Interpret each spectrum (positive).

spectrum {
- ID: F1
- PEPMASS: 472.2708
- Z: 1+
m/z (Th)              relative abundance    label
198.1271              9                     C14H16N+
207.0870              100                   C9H11N4O2+
208.0895              10
266.1902              9                     C19H24N+
336.1454              9                     C18H18N5O2+ (C10H16 lost)
348.1454              8                     C19H18N5O2+ (C9H16 lost)
404.2081              29                    C23H26N5O2+ (C5H8 lost)
405.2112              9
453.1552              7
472.2714              26                    C28H34N5O2+ precursor
}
Likely formula C28H33N5O2 ([M+H]+, ion C28H34N5O2+). Eluted at 4.0 min.

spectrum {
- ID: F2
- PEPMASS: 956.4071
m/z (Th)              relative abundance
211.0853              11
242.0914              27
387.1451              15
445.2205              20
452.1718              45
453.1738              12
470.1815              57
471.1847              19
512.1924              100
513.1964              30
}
No annotation. Eluted at 4.1 min.

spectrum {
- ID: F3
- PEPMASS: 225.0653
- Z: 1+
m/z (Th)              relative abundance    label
78.0334               4                     C5H4N+ (C8H5NO2 lost)
90.0341               7                     C6H4N+ (C7H5NO2 lost)
106.0281              16                    C6H4NO+ (C7H5NO lost)
146.0229              43
182.0619              3
183.0677              4
197.0700              15                    C12H9N2O+ (CO lost)
198.0686              4
209.0114              7
225.0653              100                   C13H9N2O2+ precursor
}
Ion formula C13H9N2O2+; adduct and structure open. Eluted at 4.1 min.

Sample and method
Organism: Aspergillus terreus
Mass spectrometer: impact HD
Preparation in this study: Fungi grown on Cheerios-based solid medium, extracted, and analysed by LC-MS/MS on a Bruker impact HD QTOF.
Study design: Diverse fungal isolates were grown on a Cheerios-based medium and their extracts profiled by LC-MS/MS for GNPS molecular networking. Runs include fungal samples, medium controls, blanks and pooled QC.
Medium: Cheerios-based medium
Material: fungal culture extract
Study: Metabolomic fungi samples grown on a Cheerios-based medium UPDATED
Keywords: Metabolomic, fungi, Microbes, Cheerios
